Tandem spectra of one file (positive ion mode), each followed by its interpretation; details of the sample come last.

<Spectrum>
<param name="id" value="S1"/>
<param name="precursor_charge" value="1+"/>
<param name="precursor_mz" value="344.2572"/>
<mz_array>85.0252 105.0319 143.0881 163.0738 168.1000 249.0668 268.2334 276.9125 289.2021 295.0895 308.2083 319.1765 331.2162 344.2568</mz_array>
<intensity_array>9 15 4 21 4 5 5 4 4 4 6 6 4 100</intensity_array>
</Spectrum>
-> Composition C20H35NNaO2+; not identified further. Another ion of the same compound would help confirm this. Retention time: 360 s.
Fragment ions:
- 85.0252 C2H6NaO2+
- 105.0319 C5H6NaO+
- 163.0738 C8H12NaO2+
- 168.1000 C7H15NNaO2+
- 344.2568 precursor

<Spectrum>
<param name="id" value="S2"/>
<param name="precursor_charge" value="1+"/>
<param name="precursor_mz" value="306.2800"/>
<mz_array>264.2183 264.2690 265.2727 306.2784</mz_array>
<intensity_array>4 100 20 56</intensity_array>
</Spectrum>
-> Composition C20H36NO+; not identified further. Another ion of the same compound would help confirm this. Retention time: 375 s.
Fragment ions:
- 264.2690 C18H34N+ (C2H2O lost)
- 306.2784 precursor

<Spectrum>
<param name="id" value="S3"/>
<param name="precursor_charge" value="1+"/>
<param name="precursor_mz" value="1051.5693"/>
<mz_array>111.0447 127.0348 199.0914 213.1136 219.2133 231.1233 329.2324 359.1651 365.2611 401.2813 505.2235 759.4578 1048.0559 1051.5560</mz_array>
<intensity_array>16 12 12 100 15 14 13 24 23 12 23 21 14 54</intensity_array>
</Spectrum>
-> Composition C51H87O22+; not identified further. Retention time: 376 s.
Chance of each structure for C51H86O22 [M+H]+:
- CC(CCC1(O)OC2CC3C4CCC5CC(OC6OC(CO)C(OC7OC(C)C(O)C(O)C7O)C(O)C6OC6OC(C)C(O)C(O)C6O)CCC5(C)C4CCC3(C)C2C1C)COC1OC(CO)C(O)C(O)C1O, p=0.07
- CC(CCC1(O)OC2CC3C4CCC5CC(OC6OC(COC7OC(C)C(O)C(O)C7O)C(O)C(O)C6OC6OC(C)C(O)C(O)C6O)CCC5(C)C4CCC3(C)C2C1C)COC1OC(CO)C(O)C(O)C1O, p=0.05
- none of these, p=0.88
Fragment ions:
- 111.0447 C6H7O2+
- 213.1136 C11H17O4+
- 231.1233 C11H19O5+
- 329.2324 C18H33O5+
- 359.1651 C24H23O3+
- 401.2813 C29H37O+
- 505.2235 C30H33O7+
- 759.4578 C39H67O14+
- 1051.5560 precursor

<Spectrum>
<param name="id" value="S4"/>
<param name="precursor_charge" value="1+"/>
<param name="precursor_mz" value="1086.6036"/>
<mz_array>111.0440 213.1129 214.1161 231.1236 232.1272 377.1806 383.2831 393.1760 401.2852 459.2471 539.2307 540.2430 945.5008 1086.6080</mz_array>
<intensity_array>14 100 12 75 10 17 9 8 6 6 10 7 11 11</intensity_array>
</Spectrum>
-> Likely formula C51H88O23 ([M+NH4]+, ion C51H92NO23+). Likely class: Organooxygen compounds. Retention time: 376 s.
Fragment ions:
- 111.0440 C6H7O2+
- 213.1129 C11H17O4+
- 231.1236 C11H19O5+
- 377.1806 C17H29O9+
- 393.1760 C17H29O10+
- 401.2852 C29H37O+
- 1086.6080 precursor

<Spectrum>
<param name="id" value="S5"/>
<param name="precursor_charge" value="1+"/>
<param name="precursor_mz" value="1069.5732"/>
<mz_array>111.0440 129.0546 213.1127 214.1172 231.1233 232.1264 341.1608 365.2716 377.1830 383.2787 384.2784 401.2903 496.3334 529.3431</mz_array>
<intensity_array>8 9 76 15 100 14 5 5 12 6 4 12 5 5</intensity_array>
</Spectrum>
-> Likely formula C51H88O23 ([M+H]+, ion C51H89O23+). Likely class: Organooxygen compounds. Retention time: 377 s.
Fragment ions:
- 111.0440 C6H7O2+
- 129.0546 C6H9O3+
- 213.1127 C11H17O4+
- 231.1233 C11H19O5+
- 341.1608 C17H25O7+
- 377.1830 C17H29O9+
- 383.2787 C22H39O5+
- 401.2903 C22H41O6+

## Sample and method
Species: Homo sapiens
MS platform: impact
Material: feces
Clinical group: healthy
Time: day 12
Extract: ethanol-water (9:1)
Method: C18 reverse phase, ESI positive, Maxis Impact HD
Title: Malawi Legume Study
